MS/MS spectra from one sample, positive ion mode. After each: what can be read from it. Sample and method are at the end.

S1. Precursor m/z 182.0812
strong (>30%): 94.0650 [C6H8N+ loss of C3H4O3] 108.0443 [C6H6NO+ loss of C3H6O2] 122.0599 [C7H8NO+ loss of C2H4O2] 140.0705 [C7H10NO2+ loss of C2H2O] 150.0549 [C8H8NO2+ loss of CH4O] 182.0810 [precursor]
medium (5-30%): 96.0442 [C5H6NO+ loss of C4H6O2] 112.0756 [C6H10NO+ loss of C3H2O2] 136.0756 [C8H10NO+ loss of CH2O2] 138.0549 [C7H8NO2+ loss of C2H4O]
Interpretation: Composition C9H12NO3+; not identified further. RT = 1.9 min

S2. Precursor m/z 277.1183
strong (>30%): 231.1126 [C13H15N2O2+ loss of CH2O2] 259.1076 [C14H15N2O3+ loss of H2O] 277.1183 [precursor]
medium (5-30%): 203.1176 [C12H15N2O+ loss of C2H2O3] 216.0890 217.0969 [C12H13N2O2+ loss of C2H4O2] 259.1440
weak (<5%): 188.0942 231.0762 [C12H11N2O3+ loss of C2H6O] 233.1281 [C13H17N2O2+ loss of CO2]
Interpretation: Composition C14H17N2O4+; not identified further. RT = 2.0 min

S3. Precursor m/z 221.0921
strong (>30%): 130.0649 [C9H8N+ loss of C2H5NO3] 158.0598 [C10H8NO+ loss of CH5NO2] 175.0863 [C10H11N2O+ loss of CH2O2] 221.0918 [precursor]
medium (5-30%): 132.0441 [C8H6NO+ loss of C3H7NO2] 157.0758 [C10H9N2+ loss of CH2O2 + H2O] 161.0707 [C9H9N2O+ loss of C2H4O2] 171.0843 203.0812 [C11H11N2O2+ loss of H2O] 203.1176
Interpretation: Composition C11H13N2O3+; not identified further. RT = 1.9 min

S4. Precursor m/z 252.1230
strong (>30%): 234.1122 [C13H16NO3+ loss of H2O] 252.1227 [precursor]
medium (5-30%): 107.0602 162.0912 [C10H12NO+ loss of C3H6O3] 181.0968 192.1016 [C11H14NO2+ loss of C2H4O2] 206.0809 [C11H12NO3+ loss of C2H6O] 206.1174 [C12H16NO2+ loss of CH2O2] 234.0757 235.1075
Interpretation: C13H18NO4+; most likely C13H17NO4 as [M+H]+. No structure assigned. RT = 2.1 min

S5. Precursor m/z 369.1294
strong (>30%): 351.1184 [C16H19N2O7+ loss of H2O] 369.1292 [precursor]
medium (5-30%): 229.0966 [C13H13N2O2+] 275.1021 [C14H15N2O4+ loss of C2H6O4] 291.0973 [C14H15N2O5+ loss of C2H6O3] 307.1283 [C15H19N2O5+ loss of CH2O3] 319.0922 [C15H15N2O6+ loss of CH6O2] 323.1237 [C15H19N2O6+ loss of CH2O2] 333.1078 [C16H17N2O6+ loss of 2 H2O] 337.1025 [C15H17N2O7+ loss of CH4O]
Interpretation: C16H21N2O8+; most likely C16H20N2O8 as [M+H]+. No structure assigned. RT = 2.0 min

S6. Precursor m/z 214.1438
strong (>30%): 214.1436 [precursor]
medium (5-30%): 82.0648 [C5H8N+] 111.0438 [C6H7O2+] 112.0754 [C6H10NO+] 119.0852 [C9H11+ loss of C2H9NO3] 128.0703 [C6H10NO2+ loss of C5H10O] 133.1009 [C10H13+ loss of CH7NO3] 136.1119 [C9H14N+ loss of C2H6O3] 154.1225 [C9H16NO+ loss of C2H4O2] 196.1330 [C11H18NO2+ loss of H2O]
Interpretation: Composition C11H20NO3+; not identified further. RT = 2.1 min

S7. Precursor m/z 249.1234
strong (>30%): 249.1226 [precursor]
medium (5-30%): 231.1122 [C13H15N2O2+ loss of H2O] 231.1486
weak (<5%): 163.0862 [C9H11N2O+ loss of C4H6O2] 164.0940 [C9H12N2O+•] 189.1018 [C11H13N2O+ loss of C2H4O2] 203.1173 [C12H15N2O+ loss of CH2O2] 205.1330 [C12H17N2O+ loss of CO2] 221.0915 [C11H13N2O3+ loss of C2H4] 231.0758
Interpretation: Composition C13H17N2O3+; not identified further. RT = 2.0 min

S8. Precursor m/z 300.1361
strong (>30%): 300.1360 [precursor]
medium (5-30%): 226.1435 [C12H20NO3+ loss of C3H3Cl] 264.1592 [C15H22NO3+ loss of HCl] 282.1254 [C15H21ClNO2+ loss of H2O]
weak (<5%): 124.0390 [C6H6NO2+] 126.0547 [C6H8NO2+] 166.0859 [C9H12NO2+] 182.0809 [C9H12NO3+] 228.1380 [C15H18NO+ loss of H5ClO2] 246.1487 [C15H20NO2+ loss of H3ClO]
Interpretation: Composition C15H23ClNO3+; not identified further. RT = 2.0 min

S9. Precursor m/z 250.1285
strong (>30%): 84.0443 [C4H6NO+] 98.0599 [C5H8NO+] 126.0549 [C6H8NO2+] 140.0705 [C7H10NO2+] 158.0811 [C7H12NO3+ loss of C3H8O3] 182.0810 [C9H12NO3+ loss of CH8O3] 200.0704 200.0916 [C9H14NO4+ loss of CH6O2] 232.1330 250.1273 [precursor]
Interpretation: C10H20NO6+; most likely C10H19NO6 as [M+H]+. No structure assigned. RT = 1.9 min

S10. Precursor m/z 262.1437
strong (>30%): 262.1431 [precursor]
medium (5-30%): 244.1327 [C15H18NO2+ loss of H2O]
weak (<5%): 84.0440 [C4H6NO+] 111.0437 [C6H7O2+] 152.0701 [C8H10NO2+] 164.1429 [C11H18N+ loss of C4H2O3] 202.0855 [C12H12NO2+ loss of C3H8O] 216.1014 [C13H14NO2+ loss of C2H6O] 244.0959 244.1175
Interpretation: Composition C15H20NO3+; not identified further. RT = 1.8 min

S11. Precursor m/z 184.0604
strong (>30%): 106.0285 [C6H4NO+ loss of C2H6O3] 142.0497 [C6H8NO3+ loss of C2H2O] 170.0446 [C7H8NO4+ loss of CH2]
medium (5-30%): 66.0336 [C4H4N+] 78.0336 [C5H4N+] 87.0438 [C4H7O2+ loss of C4H3NO2] 124.0391 [C6H6NO2+ loss of C2H4O2] 184.0602 [precursor]
weak (<5%): 96.0441 124.0755
Interpretation: Composition C8H10NO4+; not identified further. Class: Pyridines and derivatives. RT = 2.1 min

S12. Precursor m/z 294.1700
strong (>30%): 294.1698 [precursor]
medium (5-30%): 156.1017 [C8H14NO2+]
weak (<5%): 152.0564 216.0512 234.1121 [C13H16NO3+ loss of C3H8O] 262.1283 276.0863 276.1228 276.1593 [C16H22NO3+ loss of H2O] 277.1183
Interpretation: Composition C16H24NO4+; not identified further. RT = 2.1 min

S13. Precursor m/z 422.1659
strong (>30%): 126.0547 [C6H8NO2+] 127.0387 [C6H7O3+] 138.0547 [C7H8NO2+] 144.0653 [C6H10NO3+] 186.0758 [C8H12NO4+] 187.0598 [C8H11O5+] 204.0864 [C8H14NO5+]
medium (5-30%): 84.0441 [C4H6NO+] 155.0336 [C7H7O4+] 168.0653 [C8H10NO3+]
Interpretation: Composition C17H28NO11+; not identified further. RT = 2.1 min

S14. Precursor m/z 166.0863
strong (>30%): 166.0862 [precursor]
medium (5-30%): 120.0441 [C7H6NO+ loss of C2H6O] 120.0806 [C8H10N+ loss of CH2O2] 122.0598 [C7H8NO+ loss of C2H4O] 123.0676 [C7H9NO+•] 124.0391 [C6H6NO2+ loss of C3H6] 124.0755 [C7H10NO+ loss of C2H2O] 138.0912 [C8H12NO+ loss of CO] 148.1119 151.0626 [C8H9NO2+•]
Interpretation: Composition C9H12NO2+; not identified further. RT = 2.0 min

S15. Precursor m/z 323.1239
strong (>30%): 323.1238 [precursor]
medium (5-30%): 261.1232 [C14H17N2O3+ loss of CH2O3] 287.1025 [C15H15N2O4+ loss of 2 H2O] 305.1131 [C15H17N2O5+ loss of H2O] 305.1495
weak (<5%): 71.0489 [C4H7O+] 161.1072 [C10H13N2+] 233.1283 [C13H17N2O2+ loss of C2H2O4] 263.1026 [C13H15N2O4+ loss of C2H4O2] 277.1184 [C14H17N2O4+ loss of CH2O2]
Interpretation: Composition C15H19N2O6+; not identified further. RT = 2.0 min

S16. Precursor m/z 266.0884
strong (>30%): 136.0616 [C5H6N5+] 188.0564 [C8H6N5O+ loss of C2H6O3] 266.0880 [precursor]
medium (5-30%): 192.0513 [C7H6N5O2+ loss of C3H6O2] 220.0827 [C9H10N5O2+ loss of CH2O2] 220.0965 222.1851 234.0620 [C9H8N5O3+ loss of CH4O] 248.0914 248.1280
Interpretation: C10H12N5O4+; most likely C10H11N5O4 as [M+H]+. No structure assigned. Class: Carboxylic acids and derivatives. RT = 1.9 min.
Possible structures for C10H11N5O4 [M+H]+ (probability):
COC(=O)CC(Nc1ncnc2nc[nH]c12)C(=O)O (in silico) 0.10
2-(7H-purin-6-ylamino)pentanedioic acid, O=C(O)CCC(Nc1ncnc2nc[nH]c12)C(=O)O 0.04
none of these 0.86

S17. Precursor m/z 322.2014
strong (>30%): 322.2007 [precursor]
medium (5-30%): 138.0546 [C7H8NO2+]
weak (<5%): 123.1039 126.0545 [C6H8NO2+] 144.0652 [C6H10NO3+] 168.0650 [C8H10NO3+] 192.1742 [C13H22N+] 304.1174 304.1902 [C18H26NO3+ loss of H2O] 305.1124
Interpretation: Composition C18H28NO4+; not identified further. RT = 2.1 min

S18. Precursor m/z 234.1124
strong (>30%): 234.1123 [precursor]
medium (5-30%): 188.1069 [C12H14NO+ loss of CH2O2] 216.1018 [C13H14NO2+ loss of H2O]
weak (<5%): 83.0489 [C5H7O+] 111.0439 [C6H7O2+] 148.0756 [C9H10NO+ loss of C4H6O2] 174.0912 [C11H12NO+ loss of C2H4O2] 190.1224 [C12H16NO+ loss of CO2] 206.1174 [C12H16NO2+ loss of CO] 216.1383
Interpretation: Composition C13H16NO3+; not identified further. RT = 2.1 min

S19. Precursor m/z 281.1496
strong (>30%): 245.1282 [C14H17N2O2+ loss of 2 H2O] 281.1495 [precursor]
medium (5-30%): 136.0755 [C8H10NO+] 263.1388 [C14H19N2O3+ loss of H2O]
weak (<5%): 72.0805 [C4H10N+] 122.0711 219.1125 221.1281 [C12H17N2O2+ loss of C2H4O2] 235.1077 263.1029
Interpretation: Composition C14H21N2O4+; not identified further. RT = 1.9 min.
Possible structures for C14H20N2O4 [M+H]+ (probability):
NCCCC(NC(Cc1ccccc1)C(=O)O)C(=O)O 0.16
2,5-bis(propylamino)terephthalic acid, CCCNc1cc(C(=O)O)c(NCCC)cc1C(=O)O 0.09
none of these 0.75

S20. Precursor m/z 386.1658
strong (>30%): 155.0337 [C7H7O4+] 173.0443 [C7H9O5+]
medium (5-30%): 83.0489 [C5H7O+] 85.0281 [C4H5O2+] 87.0438 [C4H7O2+] 111.0438 [C6H7O2+] 113.0231 [C5H5O3+] 131.0337 [C5H7O4+] 159.0287 [C6H7O5+] 191.0549 [C7H11O6+]
Interpretation: C14H28NO11+; most likely C14H24O11 as [M+NH4]+. No structure assigned. Class: Organooxygen compounds. RT = 1.9 min

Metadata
Instrument: Orbitrap Fusion Lumos
Method: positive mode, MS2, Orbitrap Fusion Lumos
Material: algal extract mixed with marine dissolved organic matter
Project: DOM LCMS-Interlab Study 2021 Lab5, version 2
